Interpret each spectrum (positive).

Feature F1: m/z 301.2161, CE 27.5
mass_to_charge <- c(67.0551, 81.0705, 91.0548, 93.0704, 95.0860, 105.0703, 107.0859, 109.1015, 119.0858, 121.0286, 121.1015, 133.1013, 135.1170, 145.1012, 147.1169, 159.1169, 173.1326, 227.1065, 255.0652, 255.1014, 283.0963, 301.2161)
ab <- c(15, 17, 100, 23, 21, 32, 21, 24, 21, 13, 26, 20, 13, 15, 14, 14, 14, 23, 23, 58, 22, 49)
ann <- c("C5H7+", "C6H9+", "C7H7+", "C7H9+", "C7H11+", "C8H9+", "C8H11+", "C8H13+", "C9H11+", "C7H5O2+", "C9H13+", "C10H13+", "C10H15+", "C11H13+", "C11H15+", "C12H15+", "C13H17+", NA, NA, NA, NA, "C20H29O2+ precursor")
-> Composition C20H29O2+; not identified further. Confidence 1.00.

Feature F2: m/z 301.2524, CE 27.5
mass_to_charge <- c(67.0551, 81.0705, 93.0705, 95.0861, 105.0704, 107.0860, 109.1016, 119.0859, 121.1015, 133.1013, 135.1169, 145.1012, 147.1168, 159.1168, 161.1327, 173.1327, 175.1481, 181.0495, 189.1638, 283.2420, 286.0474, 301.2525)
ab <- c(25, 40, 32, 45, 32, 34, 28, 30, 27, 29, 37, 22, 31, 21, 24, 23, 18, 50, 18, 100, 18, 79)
ann <- c("C5H7+", "C6H9+", "C7H9+", "C7H11+", "C8H9+", "C8H11+", "C8H13+", "C9H11+", "C9H13+", "C10H13+", "C10H15+", "C11H13+", "C11H15+", "C12H15+", "C12H17+", "C13H17+", "C13H19+", NA, "C14H21+", "C21H31+ (H2O lost)", NA, "C21H33O+ precursor")
-> Composition C21H33O+; not identified further. Likely class: Steroids and steroid derivatives. Confidence 1.00.

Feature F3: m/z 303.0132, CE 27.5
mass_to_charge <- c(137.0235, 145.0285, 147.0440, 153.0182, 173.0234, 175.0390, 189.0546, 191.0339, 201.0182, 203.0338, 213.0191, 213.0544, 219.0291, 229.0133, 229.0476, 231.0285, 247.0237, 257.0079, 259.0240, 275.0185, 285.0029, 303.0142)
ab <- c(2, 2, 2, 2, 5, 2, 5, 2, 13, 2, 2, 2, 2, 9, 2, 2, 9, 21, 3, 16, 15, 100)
ann <- c(NA, NA, NA, NA, NA, NA, NA, NA, NA, "C11H7O4+ (C3O4 lost)", NA, NA, "C11H7O5+ (C3O3 lost)", NA, NA, "C12H7O5+ (C2O3 lost)", "C12H7O6+ (C2O2 lost)", NA, "C13H7O6+ (CO2 lost)", "C13H7O7+ (CO lost)", NA, "C14H7O8+ precursor")
-> Ellagic acid, C14H6O8, [M+H]+, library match (level 2). SMILES O=c1oc2c(O)c(O)cc3c(=O)oc4c(O)c(O)cc1c4c23.

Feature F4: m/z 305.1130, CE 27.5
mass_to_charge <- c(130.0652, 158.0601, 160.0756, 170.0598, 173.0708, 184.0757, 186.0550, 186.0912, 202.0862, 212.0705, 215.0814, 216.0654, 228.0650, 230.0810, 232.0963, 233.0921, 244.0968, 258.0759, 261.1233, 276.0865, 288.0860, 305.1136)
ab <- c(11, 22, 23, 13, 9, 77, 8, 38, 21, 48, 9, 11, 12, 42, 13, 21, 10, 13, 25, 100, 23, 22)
ann <- c("C9H8N+", "C10H8NO+", "C10H10NO+", "C11H8NO+", "C10H9N2O+", "C12H10NO+", "C11H8NO2+", "C12H12NO+", "C12H12NO2+", "C13H10NO2+ (C2H7NO3 lost)", "C12H11N2O2+ (C3H6O3 lost)", "C12H10NO3+ (C3H7NO2 lost)", "C13H10NO3+ (C2H7NO2 lost)", "C13H12NO3+ (C2H5NO2 lost)", "C13H14NO3+ (C2H3NO2 lost)", "C12H13N2O3+ (C3H4O2 lost)", "C14H14NO3+ (CH3NO2 lost)", "C14H12NO4+ (CH5NO lost)", "C14H17N2O3+ (CO2 lost)", "C14H14NO5+ (CH3N lost)", "C15H14NO5+ (NH3 lost)", "C15H17N2O5+ precursor")
-> Formula C15H16N2O5 ([M+H]+), rings plus double bonds: 9. No structure assigned.

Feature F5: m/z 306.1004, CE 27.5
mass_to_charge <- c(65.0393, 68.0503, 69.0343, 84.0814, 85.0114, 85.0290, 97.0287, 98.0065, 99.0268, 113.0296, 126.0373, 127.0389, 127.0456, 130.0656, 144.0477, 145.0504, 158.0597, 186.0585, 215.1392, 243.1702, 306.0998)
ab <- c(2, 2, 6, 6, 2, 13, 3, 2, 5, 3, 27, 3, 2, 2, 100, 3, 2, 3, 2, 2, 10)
ann <- c(NA, NA, "C4H5O+", "C5H10N+", NA, "C4H5O2+", NA, NA, "C5H7S+", NA, "C6H8NS+", NA, NA, NA, "C6H10NOS+", NA, NA, NA, NA, NA, "C12H20NO6S+ precursor")
-> Ion C12H20NO6S+, likely [M+H]+ of C12H19NO6S; structure open. Confidence 0.95.
Structure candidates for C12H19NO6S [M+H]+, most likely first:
- 0.21 Cc1ncsc1CCOC1OC(CO)C(O)C(O)C1O (in silico)
- 0.03 Cc1csc(CCOC2OC(CO)C(O)C(O)C2O)n1
- 0.76 other

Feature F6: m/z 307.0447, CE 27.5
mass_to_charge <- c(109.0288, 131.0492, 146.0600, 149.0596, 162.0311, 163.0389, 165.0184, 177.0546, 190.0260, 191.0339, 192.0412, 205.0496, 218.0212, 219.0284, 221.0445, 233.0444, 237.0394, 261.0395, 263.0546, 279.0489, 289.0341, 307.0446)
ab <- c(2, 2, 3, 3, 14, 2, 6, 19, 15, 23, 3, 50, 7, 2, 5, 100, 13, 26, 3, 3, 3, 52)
ann <- c(NA, NA, NA, NA, "C9H6O3+•", NA, "C8H5O4+", "C10H9O3+", "C10H6O4+•", "C10H7O4+", NA, "C11H9O4+", NA, NA, "C11H9O5+ (C3H2O3 lost)", "C12H9O5+ (C2H2O3 lost)", "C11H9O6+ (C3H2O2 lost)", "C13H9O6+ (CH2O2 lost)", NA, NA, NA, "C14H11O8+ precursor")
-> Ion C14H11O8+, likely [M+H]+ of C14H10O8; structure open. Confidence 0.82.

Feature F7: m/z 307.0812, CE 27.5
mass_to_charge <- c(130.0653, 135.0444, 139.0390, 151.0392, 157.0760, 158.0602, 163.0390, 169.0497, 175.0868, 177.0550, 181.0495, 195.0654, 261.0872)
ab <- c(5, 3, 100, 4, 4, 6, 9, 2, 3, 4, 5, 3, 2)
ann <- c(NA, "C8H7O2+", "C7H7O3+", "C8H7O3+", NA, NA, "C9H7O3+", "C8H9O4+", NA, "C10H9O3+", "C9H9O4+ (*C1Oc2cc(O)cc(O)c2CC1O)", "C10H11O4+", NA)
-> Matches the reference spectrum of Epigallocatechin. Formula C15H14O7, ion [M+H]+, structure Oc1cc(O)c2c(c1)OC(c1cc(O)c(O)c(O)c1)C(O)C2. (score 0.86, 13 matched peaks).

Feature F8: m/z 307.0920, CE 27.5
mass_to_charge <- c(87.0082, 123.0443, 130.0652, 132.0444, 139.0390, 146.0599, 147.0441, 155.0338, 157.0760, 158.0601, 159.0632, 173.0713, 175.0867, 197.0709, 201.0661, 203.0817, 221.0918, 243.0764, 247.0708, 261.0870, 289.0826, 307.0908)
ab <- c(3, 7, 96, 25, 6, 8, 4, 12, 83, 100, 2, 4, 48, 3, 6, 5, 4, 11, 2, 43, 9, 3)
ann <- c(NA, "C7H7O2+", "C9H8N+", "C8H6NO+", "C7H7O3+", "C9H8NO+", "C9H7O2+", "C7H7O4+", "C10H9N2+", "C10H8NO+", NA, "C10H9N2O+", "C10H11N2O+", NA, "C11H9N2O2+", "C11H11N2O2+", NA, "C13H11N2O3+ (CH2O2 + H2O lost)", NA, "C13H13N2O4+ (CH2O2 lost)", "C14H13N2O5+ (H2O lost)", "C14H15N2O6+ precursor")
-> Ion C14H15N2O6+, likely [M+H]+ of C14H14N2O6; structure open. Confidence 0.98.

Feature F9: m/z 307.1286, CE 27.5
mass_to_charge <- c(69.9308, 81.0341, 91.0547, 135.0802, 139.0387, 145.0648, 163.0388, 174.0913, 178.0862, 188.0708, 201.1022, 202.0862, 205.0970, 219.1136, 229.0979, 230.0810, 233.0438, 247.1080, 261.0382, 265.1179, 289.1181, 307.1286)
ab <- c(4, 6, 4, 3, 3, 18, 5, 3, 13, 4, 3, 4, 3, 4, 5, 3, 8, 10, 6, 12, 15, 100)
ann <- c(NA, "C5H5O+", "C7H7+", "C9H11O+", "C7H7O3+", "C10H9O+", "C9H7O3+", "C11H12NO+", "C10H12NO2+", "C11H10NO2+", "C12H13N2O+", "C12H12NO2+", "C11H13N2O2+", "C12H15N2O2+ (C3H4O3 lost)", "C13H13N2O2+ (C2H6O3 lost)", "C13H12NO3+ (C2H7NO2 lost)", "C12H9O5+ (C3H10N2 lost)", "C13H15N2O3+ (C2H4O2 lost)", NA, "C13H17N2O4+ (C2H2O lost)", "C15H17N2O4+ (H2O lost)", "C15H19N2O5+ precursor")
-> Ion C15H19N2O5+, likely [M+H]+ of C15H18N2O5; structure open. Confidence 0.74.

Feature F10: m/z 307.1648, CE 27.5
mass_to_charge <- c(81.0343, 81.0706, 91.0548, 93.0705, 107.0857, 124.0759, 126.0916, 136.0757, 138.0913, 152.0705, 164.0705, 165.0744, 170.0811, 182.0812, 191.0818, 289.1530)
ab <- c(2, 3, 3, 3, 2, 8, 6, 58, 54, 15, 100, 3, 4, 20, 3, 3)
ann <- c(NA, NA, NA, NA, NA, "C7H10NO+", "C7H12NO+", "C8H10NO+", "C8H12NO+", "C8H10NO2+", "C9H10NO2+", NA, NA, "C9H12NO3+", NA, NA)
-> Composition C16H23N2O4+; not identified further. Confidence 0.99.

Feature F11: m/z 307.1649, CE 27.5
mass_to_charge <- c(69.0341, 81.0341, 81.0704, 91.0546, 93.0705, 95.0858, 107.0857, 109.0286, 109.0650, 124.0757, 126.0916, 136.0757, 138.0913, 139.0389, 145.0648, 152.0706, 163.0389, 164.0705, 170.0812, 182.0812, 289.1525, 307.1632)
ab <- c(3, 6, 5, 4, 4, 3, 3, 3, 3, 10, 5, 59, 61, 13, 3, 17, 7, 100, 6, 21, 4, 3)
ann <- c(NA, "C5H5O+", "C6H9+", NA, "C7H9+", NA, NA, NA, NA, "C7H10NO+", "C7H12NO+", "C8H10NO+", "C8H12NO+", "C7H7O3+", NA, "C8H10NO2+", "C9H7O3+", "C9H10NO2+", "C8H12NO3+", "C9H12NO3+", NA, "C16H23N2O4+ precursor")
-> Ion formula probably C16H23N2O4+. Confidence 0.72.

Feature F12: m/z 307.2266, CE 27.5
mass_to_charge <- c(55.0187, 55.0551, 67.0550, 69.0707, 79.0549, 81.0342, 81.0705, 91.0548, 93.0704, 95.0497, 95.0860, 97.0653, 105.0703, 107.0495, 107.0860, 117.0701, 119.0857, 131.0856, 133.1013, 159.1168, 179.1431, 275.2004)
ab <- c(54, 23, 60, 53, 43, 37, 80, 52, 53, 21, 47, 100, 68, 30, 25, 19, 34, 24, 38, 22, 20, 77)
ann <- c("C3H3O+", "C4H7+", "C5H7+", "C5H9+", "C6H7+", "C5H5O+", "C6H9+", "C7H7+", "C7H9+", "C6H7O+", "C7H11+", "C6H9O+", "C8H9+", "C7H7O+", "C8H11+", "C9H9+", "C9H11+", "C10H11+", "C10H13+", "C12H15+", "C12H19O+", "C18H27O2+ (CH4O lost)")
-> Composition C19H31O3+; not identified further. Confidence 1.00.
Structure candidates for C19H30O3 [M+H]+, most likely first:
- 0.10 CCC=CCC1C(=O)C=CC1CCCCCCCC(=O)OC
- 0.90 other

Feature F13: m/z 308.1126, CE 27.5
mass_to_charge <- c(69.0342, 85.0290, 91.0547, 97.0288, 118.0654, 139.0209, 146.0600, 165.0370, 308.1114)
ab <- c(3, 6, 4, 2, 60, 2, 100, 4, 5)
ann <- c(NA, "C4H5O2+", "C7H7+", "C5H5O2+", "C8H8N+", NA, "C9H8NO+", NA, "C15H18NO6+ precursor")
-> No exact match. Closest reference: Glucopyranose, 1-O-[(2E)-3-(2-hydroxyphenyl)-1-oxo-2-propen-1-yl]-, O=C(C=Cc1ccccc1O)OC1OC(CO)C(O)C(O)C1O ([M+H-H2O]+ 309.0969), shifted by -0.9840 (+HN -O). Ion formula C15H18NO6+. Most simply O replaced by NH (such as acid to amide), position undetermined. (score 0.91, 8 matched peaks).

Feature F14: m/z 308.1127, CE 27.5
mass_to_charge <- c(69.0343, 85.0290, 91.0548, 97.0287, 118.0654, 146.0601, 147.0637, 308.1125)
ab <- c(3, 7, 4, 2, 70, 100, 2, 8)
ann <- c(NA, "C4H5O2+", "C7H7+", "C5H5O2+", "C8H8N+", "C9H8NO+", NA, "C15H18NO6+ precursor")
-> Level 3: related to the [M+H-H2O]+ ion of Glucopyranose, 1-O-[(2E)-3-(2-hydroxyphenyl)-1-oxo-2-propen-1-yl]-, O=C(C=Cc1ccccc1O)OC1OC(CO)C(O)C(O)C1O, with +HN -O (-0.9840 Da). Ion formula C15H18NO6+. Probably O replaced by NH (such as acid to amide); the site is not known. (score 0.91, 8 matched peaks).

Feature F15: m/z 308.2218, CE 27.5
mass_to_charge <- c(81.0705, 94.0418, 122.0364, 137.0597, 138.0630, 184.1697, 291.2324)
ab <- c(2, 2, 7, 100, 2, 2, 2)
ann <- c("C6H9+", NA, NA, "C8H9O2+", NA, "C11H22NO+", NA)
-> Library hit: Dihydrocapsaicin; C18H29NO3; [M+H]+; COc1cc(CNC(=O)CCCCCCC(C)C)ccc1O. The spectrum does not separate it from n-vanillyldecanamide (CCCCCCCCCC(=O)NCc1ccc(O)c(OC)c1). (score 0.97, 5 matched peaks).

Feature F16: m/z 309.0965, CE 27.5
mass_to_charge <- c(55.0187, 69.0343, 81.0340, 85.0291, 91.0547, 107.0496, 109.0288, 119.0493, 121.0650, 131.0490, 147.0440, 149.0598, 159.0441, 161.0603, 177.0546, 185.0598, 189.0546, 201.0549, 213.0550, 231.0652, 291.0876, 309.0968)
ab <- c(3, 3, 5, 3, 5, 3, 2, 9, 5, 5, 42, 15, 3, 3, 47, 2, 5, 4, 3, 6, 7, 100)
ann <- c("C3H3O+", "C4H5O+", "C5H5O+", "C4H5O2+", "C7H7+", "C7H7O+", "C6H5O2+", "C8H7O+", "C8H9O+", "C9H7O+", "C9H7O2+", "C9H9O2+", "C10H7O2+", "C10H9O2+", "C10H9O3+", "C12H9O2+", "C11H9O3+", "C12H9O3+", "C13H9O3+ (C2H8O4 lost)", "C13H11O4+ (C2H6O3 lost)", "C15H15O6+ (H2O lost)", "C15H17O7+ precursor")
-> Composition C15H17O7+; not identified further. Confidence 1.00.

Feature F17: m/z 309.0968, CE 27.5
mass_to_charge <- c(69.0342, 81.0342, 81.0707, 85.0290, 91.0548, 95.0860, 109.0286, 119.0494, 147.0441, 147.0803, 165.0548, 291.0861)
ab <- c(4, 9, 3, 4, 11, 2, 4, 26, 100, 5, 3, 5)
ann <- c(NA, "C5H5O+", NA, "C4H5O2+", "C7H7+", NA, NA, "C8H7O+", "C9H7O2+", "C10H11O+", NA, "C15H15O6+ (H2O lost)")
-> Composition C15H17O7+; not identified further. Confidence 1.00.

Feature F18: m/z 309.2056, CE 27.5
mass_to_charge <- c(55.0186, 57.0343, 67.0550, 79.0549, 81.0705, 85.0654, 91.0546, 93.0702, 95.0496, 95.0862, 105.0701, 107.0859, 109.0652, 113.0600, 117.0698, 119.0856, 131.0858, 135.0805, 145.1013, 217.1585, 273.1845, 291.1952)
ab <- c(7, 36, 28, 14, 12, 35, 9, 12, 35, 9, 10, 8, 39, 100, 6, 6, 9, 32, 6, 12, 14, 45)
ann <- c("C3H3O+", "C3H5O+", "C5H7+", "C6H7+", "C6H9+", "C5H9O+", "C7H7+", "C7H9+", "C6H7O+", "C7H11+", "C8H9+", "C8H11+", "C7H9O+", "C6H9O2+", "C9H9+", "C9H11+", "C10H11+", "C9H11O+", "C11H13+", "C15H21O+ (C3H8O3 lost)", "C18H25O2+ (2 H2O lost)", "C18H27O3+ (H2O lost)")
-> Composition C18H29O4+; not identified further. Confidence 0.97.
Structure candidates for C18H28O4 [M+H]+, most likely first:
- 0.11 9-L1-PhytoP (LMFA02030005), CCC1=C(C=CC(O)CCCCCCCC(=O)O)CCC1=O
- 0.89 other

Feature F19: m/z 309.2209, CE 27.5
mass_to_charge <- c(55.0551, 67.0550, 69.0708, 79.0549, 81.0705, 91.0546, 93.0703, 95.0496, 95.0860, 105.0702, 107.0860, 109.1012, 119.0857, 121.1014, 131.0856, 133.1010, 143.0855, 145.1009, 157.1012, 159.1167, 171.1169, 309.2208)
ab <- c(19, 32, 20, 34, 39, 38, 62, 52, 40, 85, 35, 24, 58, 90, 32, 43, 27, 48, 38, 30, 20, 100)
ann <- c("C4H7+", "C5H7+", "C5H9+", "C6H7+", "C6H9+", "C7H7+", "C7H9+", "C6H7O+", "C7H11+", "C8H9+", "C8H11+", "C8H13+", "C9H11+", "C9H13+", "C10H11+", "C10H13+", "C11H11+", "C11H13+", "C12H13+", "C12H15+", "C13H15+", "C22H29O+ precursor")
-> Composition C22H29O+; not identified further. Confidence 0.97.

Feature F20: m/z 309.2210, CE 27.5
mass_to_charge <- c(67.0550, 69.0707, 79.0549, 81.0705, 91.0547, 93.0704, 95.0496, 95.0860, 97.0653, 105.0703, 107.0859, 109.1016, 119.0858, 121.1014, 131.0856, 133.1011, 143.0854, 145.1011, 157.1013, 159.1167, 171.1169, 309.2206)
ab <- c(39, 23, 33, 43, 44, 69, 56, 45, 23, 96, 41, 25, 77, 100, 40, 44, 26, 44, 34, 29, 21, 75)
ann <- c("C5H7+", "C5H9+", "C6H7+", "C6H9+", "C7H7+", "C7H9+", "C6H7O+", "C7H11+", "C6H9O+", "C8H9+", "C8H11+", "C8H13+", "C9H11+", "C9H13+", "C10H11+", "C10H13+", "C11H11+", "C11H13+", "C12H13+", "C12H15+", "C13H15+", "C22H29O+ precursor")
-> Composition C22H29O+; not identified further. Confidence 0.97.

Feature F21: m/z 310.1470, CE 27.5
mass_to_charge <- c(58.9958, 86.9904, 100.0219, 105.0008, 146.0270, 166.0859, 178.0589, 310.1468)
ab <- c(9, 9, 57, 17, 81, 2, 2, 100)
ann <- c("C2H3S+", "C3H3OS+", "C4H6NS+", "C3H5O2S+", "C5H8NO2S+", NA, NA, "C16H24NO3S+ precursor")
-> Formula only (level 4): C16H23NO3S, [M+H]+.

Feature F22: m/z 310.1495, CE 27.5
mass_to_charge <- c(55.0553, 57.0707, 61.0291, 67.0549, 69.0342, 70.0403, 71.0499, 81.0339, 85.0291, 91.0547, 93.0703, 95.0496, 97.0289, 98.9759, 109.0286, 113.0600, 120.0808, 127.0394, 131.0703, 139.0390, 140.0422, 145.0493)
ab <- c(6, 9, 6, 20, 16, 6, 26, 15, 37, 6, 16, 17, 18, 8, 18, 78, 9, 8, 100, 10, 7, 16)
ann <- c("C4H7+", "C4H9+", "C2H5O2+", "C5H7+", "C4H5O+", NA, "C4H7O+", "C5H5O+", "C4H5O2+", "C7H7+", "C7H9+", "C6H7O+", "C5H5O2+", NA, "C6H5O2+", "C6H9O2+", NA, "C6H7O3+", "C6H11O3+", "C7H7O3+", NA, "C6H9O4+")
-> Ion C12H24NO8+, likely [M+NH4]+ of C12H20O8; structure open. Confidence 0.97.

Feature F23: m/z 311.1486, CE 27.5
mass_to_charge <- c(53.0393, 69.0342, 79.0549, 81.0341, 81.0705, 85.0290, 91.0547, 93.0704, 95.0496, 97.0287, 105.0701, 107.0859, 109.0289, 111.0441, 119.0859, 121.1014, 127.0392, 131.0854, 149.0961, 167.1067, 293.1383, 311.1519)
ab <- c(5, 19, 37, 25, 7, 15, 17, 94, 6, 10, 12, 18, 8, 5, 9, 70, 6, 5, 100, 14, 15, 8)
ann <- c("C4H5+", "C4H5O+", "C6H7+", "C5H5O+", "C6H9+", "C4H5O2+", "C7H7+", "C7H9+", "C6H7O+", "C5H5O2+", "C8H9+", "C8H11+", "C6H5O2+", "C6H7O2+", "C9H11+", "C9H13+", "C6H7O3+", "C10H11+", "C10H13O+", "C10H15O2+", "C16H21O5+ (H2O lost)", "C16H23O6+ precursor")
-> Composition C16H23O6+; not identified further. Confidence 0.99.

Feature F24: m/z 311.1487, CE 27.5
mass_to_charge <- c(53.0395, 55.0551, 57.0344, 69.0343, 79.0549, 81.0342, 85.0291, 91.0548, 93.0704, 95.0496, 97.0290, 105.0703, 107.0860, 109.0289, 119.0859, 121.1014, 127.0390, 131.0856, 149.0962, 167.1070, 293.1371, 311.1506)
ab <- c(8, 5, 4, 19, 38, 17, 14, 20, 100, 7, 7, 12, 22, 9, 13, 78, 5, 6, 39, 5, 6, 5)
ann <- c("C4H5+", "C4H7+", NA, "C4H5O+", "C6H7+", "C5H5O+", "C4H5O2+", "C7H7+", "C7H9+", "C6H7O+", "C5H5O2+", "C8H9+", "C8H11+", "C6H5O2+", "C9H11+", "C9H13+", "C6H7O3+", "C10H11+", "C10H13O+", "C10H15O2+", NA, "C16H23O6+ precursor")
-> Composition C16H23O6+; not identified further. Confidence 0.99.

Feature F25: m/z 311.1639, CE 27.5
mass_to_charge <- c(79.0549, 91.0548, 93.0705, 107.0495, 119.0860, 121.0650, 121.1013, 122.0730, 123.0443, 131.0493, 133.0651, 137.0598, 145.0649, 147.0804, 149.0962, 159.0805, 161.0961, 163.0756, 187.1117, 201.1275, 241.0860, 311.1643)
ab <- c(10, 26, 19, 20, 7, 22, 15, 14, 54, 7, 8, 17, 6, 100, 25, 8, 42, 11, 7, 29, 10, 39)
ann <- c("C6H7+", "C7H7+", "C7H9+", "C7H7O+", "C9H11+", "C8H9O+", "C9H13+", "C8H10O+•", "C7H7O2+", "C9H7O+", "C9H9O+", "C8H9O2+", "C10H9O+", "C10H11O+", "C10H13O+", "C11H11O+", "C11H13O+", "C10H11O2+", "C13H15O+", "C14H17O+", "C15H13O3+ (C5H10 lost)", "C20H23O3+ precursor")
-> Composition C20H23O3+; not identified further. Confidence 1.00.

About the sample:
Source given for the study: Carya illinoinensis
Acquired on: Q Exactive
Data set: Reference metabolome of Carya illinoinensis, several tissues, redundant spectra removed
